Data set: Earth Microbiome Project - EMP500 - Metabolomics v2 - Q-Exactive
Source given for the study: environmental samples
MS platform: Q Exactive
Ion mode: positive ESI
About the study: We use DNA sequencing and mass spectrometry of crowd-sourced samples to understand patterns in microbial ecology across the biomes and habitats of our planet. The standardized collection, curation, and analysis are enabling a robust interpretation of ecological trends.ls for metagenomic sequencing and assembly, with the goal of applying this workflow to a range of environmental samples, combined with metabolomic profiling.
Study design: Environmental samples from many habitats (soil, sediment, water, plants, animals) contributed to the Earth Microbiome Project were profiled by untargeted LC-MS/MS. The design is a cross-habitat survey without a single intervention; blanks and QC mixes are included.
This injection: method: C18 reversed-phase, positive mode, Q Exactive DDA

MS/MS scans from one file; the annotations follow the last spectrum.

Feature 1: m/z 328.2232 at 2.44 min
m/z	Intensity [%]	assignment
60.0560	100
127.0753	57	C7H11O2+
328.2228	16	precursor
83.0492	8	C5H7O+
310.2115	6	C16H28N3O3+ (loss of H2O)
99.0439	5	C5H7O2+
105.0698	4	C8H9+
86.0713	4
251.1644	4
157.1013	3
107.0854	3
81.0699	3
133.1012	2
109.0649	2
175.1115	2
Feature 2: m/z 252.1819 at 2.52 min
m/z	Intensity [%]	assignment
252.1823	100	precursor
60.0561	31
168.1382	12	C10H18NO+ (loss of C2H4N4)
93.0698	10	C7H9+
133.1012	9
85.0512	8
210.1613	7
110.0967	5	C7H12N+
193.0848	3
234.1219	3
234.1607	2
107.0857	2	C8H11+
193.1217	2
150.1279	2	C10H16N+
135.0921	2	C8H11N2+
151.1117	2
149.0960	2
109.0652	2	C7H9O+
175.1122	2
125.0962	2	C8H13O+
124.0870	2	C6H10N3+
147.1169	2
192.1363	2
86.0713	1	C3H8N3+
81.0704	1	C6H9+
105.0696	1	C8H9+
95.0855	1	C7H11+
85.0651	1	C5H9O+
111.0802	1
117.9358	1
Feature 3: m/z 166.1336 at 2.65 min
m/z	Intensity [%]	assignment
96.0556	100	C4H6N3+ (loss of C5H10)
166.1342	93	precursor
109.0522	18
97.0635	6
110.0713	4
107.0853	2
Feature 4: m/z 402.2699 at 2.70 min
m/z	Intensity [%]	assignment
89.0597	100	C4H9O2+
133.0859	67	C6H13O3+
327.2014	17	C14H31O8+ (loss of C3H9NO)
177.1118	15	C8H17O4+
60.0562	10
59.0497	7	C3H7O+
385.2429	6	C17H37O9+ (loss of NH3)
87.0443	3
239.1479	3
140.1075	3
103.0754	3
107.0703	3
221.1369	3
86.0714	2
283.1757	2
389.3095	2
290.7035	2
Feature 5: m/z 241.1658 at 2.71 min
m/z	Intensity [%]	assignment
156.1383	100	C9H18NO+ (loss of C2H3N3O)
86.0349	39
139.1116	29	C9H15O+
60.0560	12
138.1276	10	C9H16N+
241.1660	9	precursor
103.0613	5
224.1393	4	C11H18N3O2+ (loss of NH3)
83.0493	3
99.0804	3
223.1564	3
71.0858	3
126.0660	3
198.1603	2
121.1012	2
182.1169	2
Feature 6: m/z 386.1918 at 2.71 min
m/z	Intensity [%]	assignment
254.1498	100	C12H20N3O3+
236.1395	17	C12H18N3O2+
60.0561	11
112.0503	5	C4H6N3O+
206.1283	5	C11H16N3O+
167.0706	4
368.2168	2
Feature 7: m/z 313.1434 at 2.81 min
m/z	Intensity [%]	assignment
151.0754	100	C9H11O2+
189.0909	58	C12H13O2+
137.0597	41	C8H9O2+
313.1407	20	precursor
119.0492	11	C8H7O+
157.0647	10	C11H9O+
253.1222	10
151.0394	9
91.0542	9	C7H7+
129.0697	8	C10H9+
249.0913	6
174.0673	6
221.0962	6
281.1167	5
175.0753	5	C11H11O2+
95.0491	5
163.0753	4
Feature 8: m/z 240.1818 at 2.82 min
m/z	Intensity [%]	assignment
240.1820	100	precursor
60.0561	42
223.1553	24	C11H19N4O+ (loss of NH3)
156.1383	20	C9H18NO+ (loss of C2H4N4)
85.0509	15
138.1276	12	C9H16N+
139.1116	8
198.1605	4	C10H20N3O+ (loss of CH2N2)
222.1735	4
181.1355	2
83.0604	2	C4H7N2+
207.0238	2
125.0825	2	C5H9N4+
208.1438	1
71.0858	1
83.0492	1
121.1010	1
109.1012	1
181.1216	1
149.0963	1
180.1494	1
Feature 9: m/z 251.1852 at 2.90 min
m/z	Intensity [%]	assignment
59.0496	100	C3H7O+
117.0909	14	C6H13O2+
57.0339	7	C3H5O+
Feature 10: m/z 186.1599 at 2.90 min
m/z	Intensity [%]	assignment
186.1600	100	precursor
168.1494	47	C9H18N3+ (loss of H2O)
154.1338	33	C8H16N3+ (loss of CH4O)
100.1120	24	C6H14N+ (loss of C3H6N2O)
86.0965	8	C5H12N+
60.0561	6
86.0714	4	C3H8N3+
142.1339	4	C7H16N3+ (loss of C2H4O)
154.0750	4
127.1117	2	C8H15O+ (loss of CH5N3)
71.0494	2	C4H7O+
126.1273	2
154.0583	2
145.0698	1
109.1010	1
62.0604	1
144.1381	1
Feature 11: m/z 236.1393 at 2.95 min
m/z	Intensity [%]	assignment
236.1393	100	precursor
218.1288	86	C12H16N3O+ (loss of H2O)
148.0504	41	C7H6N3O+ (loss of C5H12O)
136.0505	11	C6H6N3O+
149.0584	5
148.1120	4	C10H14N+ (loss of C2H4N2O2)
162.0662	4	C8H8N3O+ (loss of C4H10O)
Feature 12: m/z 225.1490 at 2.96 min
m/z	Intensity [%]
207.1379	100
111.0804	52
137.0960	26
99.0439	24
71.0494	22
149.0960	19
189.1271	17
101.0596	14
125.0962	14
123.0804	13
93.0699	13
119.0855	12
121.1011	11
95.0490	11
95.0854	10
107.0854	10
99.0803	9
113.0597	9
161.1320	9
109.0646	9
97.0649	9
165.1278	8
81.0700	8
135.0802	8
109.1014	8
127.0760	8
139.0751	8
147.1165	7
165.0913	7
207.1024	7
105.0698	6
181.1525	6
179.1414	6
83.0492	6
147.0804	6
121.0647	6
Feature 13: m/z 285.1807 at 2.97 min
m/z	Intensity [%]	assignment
267.1702	100	C14H23N2O3+ (loss of H2O)
70.0654	28	C4H8N+
285.1807	20	precursor
82.0289	4	C4H4NO+
253.0852	3
95.0854	3
225.0916	3
137.0705	2
155.0811	2
221.0594	2
Feature 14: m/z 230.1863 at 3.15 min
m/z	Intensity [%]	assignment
198.1599	100	C10H20N3O+ (loss of CH4O)
230.1862	78	precursor
180.1493	36	C10H18N3+ (loss of CH6O2)
60.0560	20
171.1377	7	C10H19O2+ (loss of CH5N3)
139.1115	7	C9H15O+ (loss of C2H9N3O)
130.1225	7	C7H16NO+
138.1276	6	C9H16N+ (loss of C2H8N2O2)
69.0450	6	C3H5N2+
96.0555	4	C4H6N3+
155.1177	4	C8H15N2O+ (loss of C3H9NO)
69.0702	4	C5H9+
156.1382	3
181.1334	3
99.0803	2
71.0857	2
Feature 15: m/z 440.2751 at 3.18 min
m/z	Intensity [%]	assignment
60.0560	100
440.2759	34	precursor
408.2492	32	C21H34N3O5+ (loss of CH4O)
390.2386	22	C21H32N3O4+ (loss of CH6O2)
145.0647	18	C10H9O+
189.0909	14	C12H13O2+
422.2645	13	C22H36N3O5+ (loss of H2O)
372.2279	12	C21H30N3O3+ (loss of CH8O3)
161.0963	6	C11H13O+
348.2177	6	C20H30NO4+ (loss of C2H8N2O2)
131.0487	5	C9H7O+
295.1697	5	C20H23O2+
143.0855	5	C11H11+
313.1794	5	C20H25O3+
267.1738	4	C19H23O+
171.0800	4	C12H11O+
331.1908	4
147.0806	4
131.0854	4
145.1010	3
344.2343	3
285.1841	2
249.1638	2
72.0559	2
125.0961	2
239.1790	2
95.0853	2
253.1591	2
211.1118	2
133.1011	2
Feature 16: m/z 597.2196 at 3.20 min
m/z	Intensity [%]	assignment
233.0807	100	C13H13O4+
205.0471	68	C9H8F3O2+
205.0858	62	C12H13O3+
417.1541	46
167.0702	45	C9H11O3+
173.0596	38	C11H9O2+
181.0494	24	C9H9O4+
263.0910	23	C14H15O5+
217.0860	21	C13H13O3+
235.0967	12
190.0623	11	C11H10O3+•
107.0490	10	C7H7O+
265.1084	9	C11H18FO6+
187.0751	7	C12H11O2+
221.0810	7
81.0337	7
85.0285	7	C4H5O2+
127.0388	6	C6H7O3+
330.1097	5
383.1497	5	C22H23O6+
387.1436	5
247.0958	4	C14H15O4+
203.0701	4	C12H11O3+
218.0576	4
219.1016	4	C13H15O3+
159.0798	4
145.0645	4
355.1141	3
401.1592	3
399.1414	3
367.1160	3
97.0287	2
384.1182	2
371.1487	2
69.0339	2
307.0981	2
Feature 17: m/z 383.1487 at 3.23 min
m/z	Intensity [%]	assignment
383.1487	100	precursor
351.1225	52	C21H19O5+ (loss of CH4O)
337.1066	31	C20H17O5+ (loss of C2H6O)
291.1013	29	C19H15O3+ (loss of C3H8O3)
323.1273	28	C20H19O4+ (loss of C2H4O2)
352.1304	25	C21H20O5+•
368.1252	24	C21H20O6+•
263.1064	23	C18H15O2+
319.0963	17	C20H15O4+ (loss of C2H8O2)
336.0993	15	C20H16O5+•
330.1097	14	C18H18O6+•
353.1015	13	C20H17O6+ (loss of C2H6)
248.0830	13	C17H12O2+•
308.1041	12	C19H16O4+•
229.0860	11	C14H13O3+
276.0775	10	C18H12O3+•
307.0960	9	C19H15O4+ (loss of C3H8O2)
290.0935	8	C19H14O3+•
293.0814	8	C18H13O4+ (loss of C4H10O2)
231.0806	8	C17H11O+
318.0883	8	C20H14O4+•
245.0956	7	C18H13O+
321.0753	7	C19H13O5+ (loss of C3H10O)
315.0863	7	C17H15O6+ (loss of C5H8)
261.0904	7	C18H13O2+
262.0981	6	C18H14O2+•
259.0752	6
305.0805	6	C19H13O4+ (loss of C3H10O2)
320.1024	6
277.0865	6	C18H13O3+
233.0963	5	C17H13O+
275.0695	5
247.0754	5	C17H11O2+
322.1201	5
201.0911	5	C13H13O2+
350.1151	4
Feature 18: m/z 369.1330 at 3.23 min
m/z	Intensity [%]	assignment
315.0861	100	C17H15O6+ (loss of C4H6)
369.1336	38	precursor
351.1226	28	C21H19O5+ (loss of H2O)
338.1151	22	C20H18O5+•
269.0806	19	C16H13O4+
300.0988	17	C17H16O5+•
324.0988	15	C19H16O5+•
247.0751	14	C17H11O2+
318.0887	13	C20H14O4+•
291.1013	13	C19H15O3+ (loss of C2H6O3)
339.1221	13	C20H19O5+ (loss of CH2O)
307.0958	13	C19H15O4+ (loss of C2H6O2)
313.1064	13	C18H17O5+ (loss of C3H4O)
290.0935	12	C19H14O3+•
309.1120	12	C19H17O4+ (loss of C2H4O2)
323.0910	11	C19H15O5+ (loss of C2H6O)
285.0758	11	C16H13O5+ (loss of C5H8O)
336.0984	11	C20H16O5+•
279.1017	10	C18H15O3+ (loss of C3H6O3)
319.0961	9	C20H15O4+ (loss of CH6O2)
323.1277	8	C20H19O4+ (loss of CH2O2)
305.0805	8	C19H13O4+ (loss of C2H8O2)
237.1427	8
321.1122	8	C20H17O4+ (loss of CH4O2)
275.0701	7	C18H11O3+ (loss of C3H10O3)
337.1068	7	C20H17O5+ (loss of CH4O)
308.1040	7
320.1041	7
263.1064	6	C18H15O2+
325.1057	6
281.1172	6	C18H17O3+ (loss of C3H4O3)
277.0860	5	C18H13O3+ (loss of C3H8O3)
306.0891	5
285.1116	5	C17H17O4+ (loss of C4H4O2)
293.0811	5	C18H13O4+ (loss of C3H8O2)
276.0770	5

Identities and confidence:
1 (328.2232): Best ion formula, uncertain: C16H30N3O4+.
2 (252.1819): The ion is C12H22N5O+. Another ion of the same compound would help confirm this.
3 (166.1336): The ion is C9H16N3+.
4 (402.2699): C17H40NO9+; most likely C17H36O9 as [M+NH4]+. No structure assigned. Class: Organooxygen compounds.
Ranked candidates for C17H36O9 [M+NH4]+: COCCOCCOCCOCCOCCOCCOCCOCCO 23% | OCCOCCOCCOCCCOCCOCCOCCOCCO (in silico) 6% | OCCOCCOCCCOCCOCCOCCOCCOCCO (in silico) 3% | something else 68%
5 (241.1658): C11H21N4O2+; most likely C11H20N4O2 as [M+H]+. No structure assigned.
6 (386.1918): C17H28N3O7+; most likely C17H27N3O7 as [M+H]+. No structure assigned. Class: Pyrimidine nucleosides.
7 (313.1434): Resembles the [M+H-H2O]+ spectrum of 1-(4-hydroxy-3-methoxyphenyl)-6-methoxy-2,3-dimethyl-3,4-dihydro-1H-naphthalene-2,7-diol (COc1cc(C2c3cc(O)c(OC)cc3CC(C)C2(C)O)ccc1O, m/z 327.1591); the precursor differs by -CH2. (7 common, 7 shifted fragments) That gives C19H21O4+. The scaffold is a hypothesis.
8 (240.1818): C11H22N5O+; most likely C11H21N5O as [M+H]+. No structure assigned.
9 (251.1852): The ion is C12H27O5+.
10 (186.1599): The ion is C9H20N3O+.
11 (236.1393): The ion is C12H18N3O2+.
12 (225.1490): Unassigned.
13 (285.1807): The ion is C14H25N2O4+.
14 (230.1863): C11H24N3O2+; most likely C11H23N3O2 as [M+H]+. No structure assigned.
15 (440.2751): C22H38N3O6+; most likely C22H37N3O6 as [M+H]+. No structure assigned.
16 (597.2196): C32H32F3N2O6+ fits the precursor and fragments; [M+H]+ of C32H31F3N2O6. Structure not assigned.
17 (383.1487): The ion is C22H23O6+.
18 (369.1330): The ion is C21H21O6+.
